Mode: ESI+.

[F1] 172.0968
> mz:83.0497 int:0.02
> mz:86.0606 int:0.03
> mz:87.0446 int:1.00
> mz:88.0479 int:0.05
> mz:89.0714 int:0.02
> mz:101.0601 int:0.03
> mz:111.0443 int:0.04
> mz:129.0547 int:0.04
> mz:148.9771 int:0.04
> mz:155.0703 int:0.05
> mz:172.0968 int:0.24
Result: Composition C8H14NO3+; not identified further. Estimated probability 0.99. Eluted at 2.0 min.
Annotated peaks: 172.0968 C8H14NO3+ precursor | 155.0703 C8H11O3+ (loss of NH3) | 111.0443 C6H7O2+ (loss of C2H7NO) | 87.0446 C4H7O2+ (loss of C4H7NO)

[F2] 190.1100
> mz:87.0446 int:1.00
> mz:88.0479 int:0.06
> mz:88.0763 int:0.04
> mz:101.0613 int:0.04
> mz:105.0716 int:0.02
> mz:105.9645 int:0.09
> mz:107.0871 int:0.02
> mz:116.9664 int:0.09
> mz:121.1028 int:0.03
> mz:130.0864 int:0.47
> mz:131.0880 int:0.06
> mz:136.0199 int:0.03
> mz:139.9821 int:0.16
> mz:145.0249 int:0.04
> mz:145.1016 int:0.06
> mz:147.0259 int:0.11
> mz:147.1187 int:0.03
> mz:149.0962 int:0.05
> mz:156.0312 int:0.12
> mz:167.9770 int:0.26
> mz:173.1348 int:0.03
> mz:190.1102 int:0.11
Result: Composition C8H16NO4+; not identified further. Estimated probability 0.91. Eluted at 2.1 min.
Annotated peaks: 190.1102 C8H16NO4+ precursor | 130.0864 C6H12NO2+ (loss of C2H4O2) | 87.0446 C4H7O2+

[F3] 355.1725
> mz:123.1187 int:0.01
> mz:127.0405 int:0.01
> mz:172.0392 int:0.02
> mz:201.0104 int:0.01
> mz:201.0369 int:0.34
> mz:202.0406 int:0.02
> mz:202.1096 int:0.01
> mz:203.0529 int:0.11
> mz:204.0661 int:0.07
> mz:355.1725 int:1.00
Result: Ion C16H28NaO7+, likely [M+Na]+ of C16H28O7; structure open. Estimated probability 0.98. Eluted at 2.4 min.
Annotated peaks: 355.1725 C16H28NaO7+ precursor | 203.0529 C6H12NaO6+ | 201.0369 C6H10NaO6+

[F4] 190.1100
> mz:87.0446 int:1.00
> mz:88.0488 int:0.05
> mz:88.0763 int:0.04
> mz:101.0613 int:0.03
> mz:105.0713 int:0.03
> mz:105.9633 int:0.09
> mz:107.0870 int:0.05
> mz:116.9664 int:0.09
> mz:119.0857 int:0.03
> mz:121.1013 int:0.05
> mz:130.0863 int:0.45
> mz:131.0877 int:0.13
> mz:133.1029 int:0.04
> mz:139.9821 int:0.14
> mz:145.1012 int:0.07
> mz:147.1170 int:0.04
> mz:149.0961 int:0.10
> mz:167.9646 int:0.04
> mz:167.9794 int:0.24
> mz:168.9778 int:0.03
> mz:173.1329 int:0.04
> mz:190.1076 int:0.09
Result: Composition C8H16NO4+; not identified further. Estimated probability 0.91. Eluted at 2.2 min.
Annotated peaks: 190.1076 C8H16NO4+ precursor | 130.0863 C6H12NO2+ (loss of C2H4O2) | 87.0446 C4H7O2+

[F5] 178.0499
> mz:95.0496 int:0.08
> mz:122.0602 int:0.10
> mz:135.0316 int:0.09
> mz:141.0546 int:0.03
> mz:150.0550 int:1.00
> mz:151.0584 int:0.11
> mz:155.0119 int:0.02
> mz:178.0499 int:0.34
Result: Composition C9H8NO3+; not identified further. Estimated probability 1.00. Eluted at 2.1 min.
Annotated peaks: 178.0499 C9H8NO3+ precursor | 150.0550 C8H8NO2+ (loss of CO) | 122.0602 C7H8NO+ (loss of C2O2) | 95.0496 C6H7O+ (loss of C3HNO2)

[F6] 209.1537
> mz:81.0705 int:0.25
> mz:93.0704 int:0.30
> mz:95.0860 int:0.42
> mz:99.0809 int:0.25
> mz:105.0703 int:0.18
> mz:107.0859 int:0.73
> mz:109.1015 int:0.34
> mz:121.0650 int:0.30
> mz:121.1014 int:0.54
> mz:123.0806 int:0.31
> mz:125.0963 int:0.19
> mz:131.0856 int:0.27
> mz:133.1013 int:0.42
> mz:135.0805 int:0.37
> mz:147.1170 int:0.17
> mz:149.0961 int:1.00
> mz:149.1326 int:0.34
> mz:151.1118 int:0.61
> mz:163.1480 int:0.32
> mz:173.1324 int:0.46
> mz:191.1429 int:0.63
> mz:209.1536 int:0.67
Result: Composition C13H21O2+; not identified further. Estimated probability 1.00. Eluted at 2.6 min.
Annotated peaks: 209.1536 C13H21O2+ precursor | 191.1429 C13H19O+ (loss of H2O) | 173.1324 C13H17+ (loss of 2 H2O) | 163.1480 C12H19+ (loss of CH2O2) | 151.1118 C10H15O+ (loss of C3H6O) | 149.1326 C11H17+ (loss of C2H4O2) | 149.0961 C10H13O+ (loss of C3H8O) | 147.1170 C11H15+ (loss of C2H6O2) | 135.0805 C9H11O+ (loss of C4H10O) | 133.1013 C10H13+ (loss of C3H8O2) | 131.0856 C10H11+ (loss of C3H10O2) | 125.0963 C8H13O+ (loss of C5H8O) | 123.0806 C8H11O+ (loss of C5H10O) | 121.1014 C9H13+ (loss of C4H8O2) | 121.0650 C8H9O+ (loss of C5H12O) | 109.1015 C8H13+ | 107.0859 C8H11+ | 105.0703 C8H9+ | 99.0809 C6H11O+ | 95.0860 C7H11+ | 93.0704 C7H9+ | 81.0705 C6H9+

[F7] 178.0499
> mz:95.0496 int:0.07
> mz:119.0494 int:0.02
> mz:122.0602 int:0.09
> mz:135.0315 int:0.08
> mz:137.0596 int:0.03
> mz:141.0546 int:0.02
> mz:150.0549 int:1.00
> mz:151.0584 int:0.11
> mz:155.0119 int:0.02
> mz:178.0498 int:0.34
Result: Composition C9H8NO3+; not identified further. Estimated probability 1.00. Eluted at 2.2 min.
Annotated peaks: 178.0498 C9H8NO3+ precursor | 150.0549 C8H8NO2+ (loss of CO) | 122.0602 C7H8NO+ (loss of C2O2) | 95.0496 C6H7O+ (loss of C3HNO2)

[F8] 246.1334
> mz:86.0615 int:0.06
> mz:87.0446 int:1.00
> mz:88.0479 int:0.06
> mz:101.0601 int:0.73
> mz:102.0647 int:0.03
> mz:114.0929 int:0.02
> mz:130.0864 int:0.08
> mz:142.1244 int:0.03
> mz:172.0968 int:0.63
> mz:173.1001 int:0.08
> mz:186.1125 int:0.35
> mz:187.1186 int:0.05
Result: Ion C11H20NO5+, likely [M+H]+ of C11H19NO5; structure open. Likely class: Carboxylic acids and derivatives. Estimated probability 0.91. Eluted at 2.4 min.
Annotated peaks: 186.1125 C9H16NO3+ (loss of C2H4O2) | 172.0968 C8H14NO3+ (loss of C3H6O2) | 130.0864 C6H12NO2+ | 101.0601 C5H9O2+ | 87.0446 C4H7O2+
Ranked candidates for C11H19NO5 [M+H]+: 14% CCC(=O)OCCN(CCOC(C)=O)C(C)=O (in silico) | 5% CCC(=O)N(CCOC(C)=O)CCOC(C)=O (in silico) | 81% not listed

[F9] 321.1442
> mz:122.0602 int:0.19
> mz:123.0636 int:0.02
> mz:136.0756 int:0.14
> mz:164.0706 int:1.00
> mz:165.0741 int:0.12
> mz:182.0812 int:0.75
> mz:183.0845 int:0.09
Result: Composition C16H21N2O5+; not identified further. Estimated probability 0.98. Eluted at 2.3 min.
Annotated peaks: 182.0812 C9H12NO3+ | 164.0706 C9H10NO2+ | 136.0756 C8H10NO+ | 122.0602 C7H8NO+

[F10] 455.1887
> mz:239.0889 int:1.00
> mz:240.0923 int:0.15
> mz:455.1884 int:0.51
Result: Composition C20H32NaO10+; not identified further. This ion alone may not settle the call. Estimated probability 0.93. Eluted at 2.3 min.
Annotated peaks: 455.1884 C20H32NaO10+ precursor | 239.0889 C10H16NaO5+

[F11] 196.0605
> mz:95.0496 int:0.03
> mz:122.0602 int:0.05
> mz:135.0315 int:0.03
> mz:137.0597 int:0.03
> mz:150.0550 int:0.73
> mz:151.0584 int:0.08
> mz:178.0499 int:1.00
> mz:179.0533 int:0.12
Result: Composition C9H10NO4+; not identified further. Estimated probability 1.00. Eluted at 2.0 min.
Annotated peaks: 178.0499 C9H8NO3+ (loss of H2O) | 150.0550 C8H8NO2+ (loss of CH2O2) | 122.0602 C7H8NO+ (loss of C2H2O3)

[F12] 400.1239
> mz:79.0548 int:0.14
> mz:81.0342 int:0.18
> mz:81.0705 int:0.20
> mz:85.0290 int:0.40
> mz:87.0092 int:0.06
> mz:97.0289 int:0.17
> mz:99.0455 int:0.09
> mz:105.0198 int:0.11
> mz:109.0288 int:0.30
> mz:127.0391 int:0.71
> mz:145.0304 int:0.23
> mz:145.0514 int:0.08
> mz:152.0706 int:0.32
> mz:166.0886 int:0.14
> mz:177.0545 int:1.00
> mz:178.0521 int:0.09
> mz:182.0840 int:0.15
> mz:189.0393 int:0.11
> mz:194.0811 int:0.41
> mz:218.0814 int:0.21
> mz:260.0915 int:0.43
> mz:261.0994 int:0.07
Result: Ion C17H22NO10+, likely [M+H]+ of C17H21NO10; structure open. Estimated probability 0.98. Eluted at 2.0 min.
Annotated peaks: 260.0915 C14H14NO4+ | 218.0814 C12H12NO3+ | 194.0811 C10H12NO3+ | 189.0393 C7H9O6+ | 177.0545 C10H9O3+ | 152.0706 C8H10NO2+ | 127.0391 C6H7O3+ | 109.0288 C6H5O2+ | 97.0289 C5H5O2+ | 85.0290 C4H5O2+ | 81.0705 C6H9+ | 81.0342 C5H5O+ | 79.0548 C6H7+
Ranked candidates for C17H21NO10 [M+H]+: 14% O=C(O)CC(=O)OCC1OC(N2C(=O)C3CC=CCC3C2=O)C(O)C(O)C1O (in silico) | 86% not listed

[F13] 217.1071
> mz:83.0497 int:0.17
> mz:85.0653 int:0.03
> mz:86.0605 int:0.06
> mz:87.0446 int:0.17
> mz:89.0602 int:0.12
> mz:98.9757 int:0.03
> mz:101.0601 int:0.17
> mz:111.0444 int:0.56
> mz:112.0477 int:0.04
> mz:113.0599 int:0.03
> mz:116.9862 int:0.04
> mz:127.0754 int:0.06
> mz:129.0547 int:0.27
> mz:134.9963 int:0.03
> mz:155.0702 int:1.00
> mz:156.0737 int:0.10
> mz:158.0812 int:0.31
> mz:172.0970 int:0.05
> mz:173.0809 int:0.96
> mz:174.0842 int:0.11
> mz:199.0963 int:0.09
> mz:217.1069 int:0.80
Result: Composition C10H17O5+; not identified further. Estimated probability 0.99. Eluted at 2.5 min.
Annotated peaks: 217.1069 C10H17O5+ precursor | 199.0963 C10H15O4+ (loss of H2O) | 173.0809 C8H13O4+ (loss of C2H4O) | 155.0702 C8H11O3+ (loss of C2H6O2) | 129.0547 C6H9O3+ (loss of C4H8O2) | 127.0754 C7H11O2+ (loss of C3H6O3) | 111.0444 C6H7O2+ | 101.0601 C5H9O2+ | 89.0602 C4H9O2+ | 87.0446 C4H7O2+ | 83.0497 C5H7O+

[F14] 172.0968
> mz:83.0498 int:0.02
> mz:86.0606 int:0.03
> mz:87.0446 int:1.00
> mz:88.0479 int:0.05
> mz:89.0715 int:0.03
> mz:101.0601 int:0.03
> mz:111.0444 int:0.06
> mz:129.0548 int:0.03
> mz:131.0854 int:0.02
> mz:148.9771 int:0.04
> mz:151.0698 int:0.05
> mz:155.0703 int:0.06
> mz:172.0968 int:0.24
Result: Composition C8H14NO3+; not identified further. Estimated probability 0.99. Eluted at 2.5 min.
Annotated peaks: 172.0968 C8H14NO3+ precursor | 155.0703 C8H11O3+ (loss of NH3) | 111.0444 C6H7O2+ (loss of C2H7NO) | 87.0446 C4H7O2+ (loss of C4H7NO)

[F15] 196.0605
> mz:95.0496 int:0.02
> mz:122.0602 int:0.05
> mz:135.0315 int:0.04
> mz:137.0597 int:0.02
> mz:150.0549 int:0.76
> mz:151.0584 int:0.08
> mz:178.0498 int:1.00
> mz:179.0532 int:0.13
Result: Composition C9H10NO4+; not identified further. Estimated probability 1.00. Eluted at 2.1 min.
Annotated peaks: 178.0498 C9H8NO3+ (loss of H2O) | 150.0549 C8H8NO2+ (loss of CH2O2) | 122.0602 C7H8NO+ (loss of C2H2O3)

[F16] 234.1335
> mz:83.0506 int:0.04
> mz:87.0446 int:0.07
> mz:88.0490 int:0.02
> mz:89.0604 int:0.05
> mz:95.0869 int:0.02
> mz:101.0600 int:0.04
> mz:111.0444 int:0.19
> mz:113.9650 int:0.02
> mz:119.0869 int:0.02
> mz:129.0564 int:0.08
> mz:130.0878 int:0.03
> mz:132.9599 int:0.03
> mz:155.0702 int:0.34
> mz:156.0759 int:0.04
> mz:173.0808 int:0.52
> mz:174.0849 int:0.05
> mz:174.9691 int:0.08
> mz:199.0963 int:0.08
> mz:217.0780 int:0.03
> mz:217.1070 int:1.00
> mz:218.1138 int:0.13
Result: Composition C10H20NO5+; not identified further. Estimated probability 1.00. Eluted at 2.4 min.
Annotated peaks: 217.1070 C10H17O5+ (loss of NH3) | 199.0963 C10H15O4+ (loss of H2O + NH3) | 173.0808 C8H13O4+ (loss of C2H7NO) | 155.0702 C8H11O3+ (loss of C2H9NO2) | 111.0444 C6H7O2+ | 101.0600 C5H9O2+ | 89.0604 C4H9O2+ | 87.0446 C4H7O2+

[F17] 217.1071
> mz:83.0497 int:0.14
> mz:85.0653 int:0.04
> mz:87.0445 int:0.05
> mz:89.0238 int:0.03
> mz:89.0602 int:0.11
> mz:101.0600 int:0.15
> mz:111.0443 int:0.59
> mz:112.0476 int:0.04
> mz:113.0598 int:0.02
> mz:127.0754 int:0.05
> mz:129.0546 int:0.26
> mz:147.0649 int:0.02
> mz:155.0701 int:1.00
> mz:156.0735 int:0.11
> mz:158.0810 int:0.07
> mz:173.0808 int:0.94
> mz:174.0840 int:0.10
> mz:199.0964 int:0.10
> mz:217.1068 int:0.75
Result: Composition C10H17O5+; not identified further. Estimated probability 0.99. Eluted at 2.3 min.
Annotated peaks: 217.1068 C10H17O5+ precursor | 199.0964 C10H15O4+ (loss of H2O) | 173.0808 C8H13O4+ (loss of C2H4O) | 155.0701 C8H11O3+ (loss of C2H6O2) | 129.0546 C6H9O3+ (loss of C4H8O2) | 127.0754 C7H11O2+ (loss of C3H6O3) | 111.0443 C6H7O2+ | 101.0600 C5H9O2+ | 89.0602 C4H9O2+ | 87.0445 C4H7O2+ | 83.0497 C5H7O+

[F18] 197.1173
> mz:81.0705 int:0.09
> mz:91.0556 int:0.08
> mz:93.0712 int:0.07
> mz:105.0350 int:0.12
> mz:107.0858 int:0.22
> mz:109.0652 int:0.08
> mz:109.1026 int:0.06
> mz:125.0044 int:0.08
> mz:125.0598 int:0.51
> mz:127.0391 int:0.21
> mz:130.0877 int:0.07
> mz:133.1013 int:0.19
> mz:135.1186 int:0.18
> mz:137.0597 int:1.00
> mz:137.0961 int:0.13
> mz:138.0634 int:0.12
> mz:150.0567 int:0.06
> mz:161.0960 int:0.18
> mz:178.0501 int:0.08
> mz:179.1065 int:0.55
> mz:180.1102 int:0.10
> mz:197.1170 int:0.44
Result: Composition C11H17O3+; not identified further. Estimated probability 1.00. Eluted at 2.2 min.
Annotated peaks: 197.1170 C11H17O3+ precursor | 179.1065 C11H15O2+ (loss of H2O) | 161.0960 C11H13O+ (loss of 2 H2O) | 137.0961 C9H13O+ (loss of C2H4O2) | 137.0597 C8H9O2+ (loss of C3H8O) | 133.1013 C10H13+ (loss of CH2O2 + H2O) | 127.0391 C6H7O3+ (loss of C5H10) | 125.0598 C7H9O2+ (loss of C4H8O) | 109.0652 C7H9O+ (loss of C4H8O2) | 107.0858 C8H11+ (loss of C3H6O3) | 81.0705 C6H9+

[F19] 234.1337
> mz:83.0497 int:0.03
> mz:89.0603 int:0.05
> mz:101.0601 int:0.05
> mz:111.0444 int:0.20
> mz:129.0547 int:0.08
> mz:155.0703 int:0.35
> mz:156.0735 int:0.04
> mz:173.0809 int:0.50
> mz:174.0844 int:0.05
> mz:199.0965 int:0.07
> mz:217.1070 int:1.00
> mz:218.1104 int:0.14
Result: Composition C10H20NO5+; not identified further. Estimated probability 1.00. Eluted at 2.3 min.
Annotated peaks: 217.1070 C10H17O5+ (loss of NH3) | 199.0965 C10H15O4+ (loss of H2O + NH3) | 173.0809 C8H13O4+ (loss of C2H7NO) | 155.0703 C8H11O3+ (loss of C2H9NO2) | 129.0547 C6H9O3+ | 111.0444 C6H7O2+ | 101.0601 C5H9O2+ | 89.0603 C4H9O2+

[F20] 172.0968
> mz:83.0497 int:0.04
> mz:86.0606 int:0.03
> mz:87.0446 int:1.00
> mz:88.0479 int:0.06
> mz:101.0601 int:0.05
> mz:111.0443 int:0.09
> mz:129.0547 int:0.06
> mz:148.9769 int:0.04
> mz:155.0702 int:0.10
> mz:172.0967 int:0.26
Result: Composition C8H14NO3+; not identified further. Estimated probability 0.99. Eluted at 2.2 min.
Annotated peaks: 172.0967 C8H14NO3+ precursor | 155.0702 C8H11O3+ (loss of NH3) | 129.0547 C6H9O3+ (loss of C2H5N) | 111.0443 C6H7O2+ (loss of C2H7NO) | 101.0601 C5H9O2+ (loss of C3H5NO) | 87.0446 C4H7O2+ (loss of C4H7NO)

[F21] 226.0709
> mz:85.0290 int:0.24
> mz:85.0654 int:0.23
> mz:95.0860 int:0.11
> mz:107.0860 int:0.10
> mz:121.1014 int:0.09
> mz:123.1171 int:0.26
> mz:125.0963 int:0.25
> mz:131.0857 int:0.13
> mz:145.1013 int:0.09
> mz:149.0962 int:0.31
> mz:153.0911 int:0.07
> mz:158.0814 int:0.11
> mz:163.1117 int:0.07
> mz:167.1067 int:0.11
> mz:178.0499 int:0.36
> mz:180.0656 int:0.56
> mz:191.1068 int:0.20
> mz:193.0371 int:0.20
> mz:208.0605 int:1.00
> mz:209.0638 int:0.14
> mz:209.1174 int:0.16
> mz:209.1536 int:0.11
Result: Ion C10H12NO5+, likely [M+H]+ of C10H11NO5; structure open. Estimated probability 0.98. Eluted at 2.0 min.
Annotated peaks: 208.0605 C10H10NO4+ (loss of H2O) | 193.0371 C9H7NO4+• | 180.0656 C9H10NO3+ (loss of CH2O2) | 178.0499 C9H8NO3+ (loss of CH4O2) | 107.0860 C8H11+ | 95.0860 C7H11+ | 85.0654 C5H9O+ | 85.0290 C4H5O2+
Ranked candidates for C10H11NO5 [M+H]+: 35% HM2BOA, COc1ccc2c(c1OC)OC(O)C(=O)N2 | 6% COc1c(CO)ccc2c1OC(O)C(=O)N2 | 5% 7-amino-3-hydroxy-4,6-dimethoxy-3H-2-benzofuran-1-one, COc1cc(OC)c2c(c1N)C(=O)OC2O | 54% not listed

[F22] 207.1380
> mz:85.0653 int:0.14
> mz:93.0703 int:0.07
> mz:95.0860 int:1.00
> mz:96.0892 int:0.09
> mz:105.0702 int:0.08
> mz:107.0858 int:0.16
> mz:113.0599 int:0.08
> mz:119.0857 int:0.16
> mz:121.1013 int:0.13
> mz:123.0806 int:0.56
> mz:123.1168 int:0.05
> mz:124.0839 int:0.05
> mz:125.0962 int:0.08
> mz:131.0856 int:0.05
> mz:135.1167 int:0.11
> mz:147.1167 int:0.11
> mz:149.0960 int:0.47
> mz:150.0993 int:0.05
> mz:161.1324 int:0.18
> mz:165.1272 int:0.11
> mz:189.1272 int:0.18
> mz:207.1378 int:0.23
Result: Composition C13H19O2+; not identified further. Estimated probability 1.00. Eluted at 2.2 min.
Annotated peaks: 207.1378 C13H19O2+ precursor | 189.1272 C13H17O+ (loss of H2O) | 165.1272 C11H17O+ (loss of C2H2O) | 161.1324 C12H17+ (loss of CH2O2) | 149.0960 C10H13O+ (loss of C3H6O) | 147.1167 C11H15+ (loss of C2H4O2) | 135.1167 C10H15+ (loss of C3H4O2) | 131.0856 C10H11+ (loss of C3H8O2) | 125.0962 C8H13O+ (loss of C5H6O) | 123.0806 C8H11O+ (loss of C5H8O) | 121.1013 C9H13+ (loss of C4H6O2) | 119.0857 C9H11+ (loss of C4H8O2) | 113.0599 C6H9O2+ (loss of C7H10) | 107.0858 C8H11+ | 105.0702 C8H9+ | 95.0860 C7H11+ | 93.0703 C7H9+ | 85.0653 C5H9O+
Ranked candidates for C13H18O2 [M+H]+: 8% 4-Oxo-b-ionone, CC(=O)C=CC1=C(C)C(=O)CCC1(C)C | 5% 3,5,5-trimethyl-4-[(E)-3-oxobut-1-enyl]cyclohex-2-en-1-one, CC(=O)C=CC1C(C)=CC(=O)CC1(C)C | 87% not listed

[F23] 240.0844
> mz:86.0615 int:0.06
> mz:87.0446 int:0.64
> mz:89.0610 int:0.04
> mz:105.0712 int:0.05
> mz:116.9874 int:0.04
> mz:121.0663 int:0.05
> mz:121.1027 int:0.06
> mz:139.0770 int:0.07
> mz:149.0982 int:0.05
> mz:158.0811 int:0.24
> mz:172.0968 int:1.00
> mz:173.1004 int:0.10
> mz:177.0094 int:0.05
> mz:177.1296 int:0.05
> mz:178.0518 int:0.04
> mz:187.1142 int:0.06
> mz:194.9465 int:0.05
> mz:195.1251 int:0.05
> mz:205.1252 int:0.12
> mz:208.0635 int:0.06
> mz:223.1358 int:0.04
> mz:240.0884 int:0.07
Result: Ion C9H15NNaO5+, likely [M+Na]+ of C9H15NO5; structure open. Likely class: Carboxylic acids and derivatives. This ion alone may not settle the call. Estimated probability 0.92. Eluted at 2.1 min.
Annotated peaks: 172.0968 C8H14NO3+ (loss of CHNaO2) | 158.0811 C7H12NO3+ (loss of C2H3NaO2) | 87.0446 C4H7O2+

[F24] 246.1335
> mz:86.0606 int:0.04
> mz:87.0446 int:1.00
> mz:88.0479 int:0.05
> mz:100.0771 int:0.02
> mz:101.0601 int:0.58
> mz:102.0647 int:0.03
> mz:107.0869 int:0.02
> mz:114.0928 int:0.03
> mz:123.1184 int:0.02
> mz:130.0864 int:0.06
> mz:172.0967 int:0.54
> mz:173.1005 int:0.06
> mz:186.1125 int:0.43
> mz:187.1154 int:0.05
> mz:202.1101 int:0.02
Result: Ion C11H20NO5+, likely [M+H]+ of C11H19NO5; structure open. Estimated probability 0.91. Eluted at 2.5 min.
Annotated peaks: 186.1125 C9H16NO3+ (loss of C2H4O2) | 172.0967 C8H14NO3+ (loss of C3H6O2) | 130.0864 C6H12NO2+ | 101.0601 C5H9O2+ | 87.0446 C4H7O2+
Ranked candidates for C11H19NO5 [M+H]+: 14% CCC(=O)OCCN(CCOC(C)=O)C(C)=O (in silico) | 5% CCC(=O)N(CCOC(C)=O)CCOC(C)=O (in silico) | 81% not listed

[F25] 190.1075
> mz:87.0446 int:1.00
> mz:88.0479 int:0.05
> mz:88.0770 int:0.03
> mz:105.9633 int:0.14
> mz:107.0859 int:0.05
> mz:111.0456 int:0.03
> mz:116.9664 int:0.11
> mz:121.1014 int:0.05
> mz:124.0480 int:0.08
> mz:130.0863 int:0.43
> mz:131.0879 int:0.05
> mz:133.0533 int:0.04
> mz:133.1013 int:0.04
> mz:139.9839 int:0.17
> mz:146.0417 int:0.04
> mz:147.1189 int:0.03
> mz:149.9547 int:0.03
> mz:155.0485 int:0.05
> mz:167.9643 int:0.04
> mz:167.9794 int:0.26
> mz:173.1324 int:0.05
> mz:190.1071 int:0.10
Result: Composition C8H16NO4+; not identified further. Likely class: Carboxylic acids and derivatives. Estimated probability 1.00. Eluted at 2.3 min.
Annotated peaks: 190.1071 C8H16NO4+ precursor | 130.0863 C6H12NO2+ (loss of C2H4O2) | 87.0446 C4H7O2+

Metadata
Organism: Zea mays
Mass spectrometer: Q-Exactive
Run details: health: healthy; method: Q-Exactive LC-MS/MS
Study: 3D-Maize I
Tags: Maize, Metabolomics, LC-MS/MS
Accession: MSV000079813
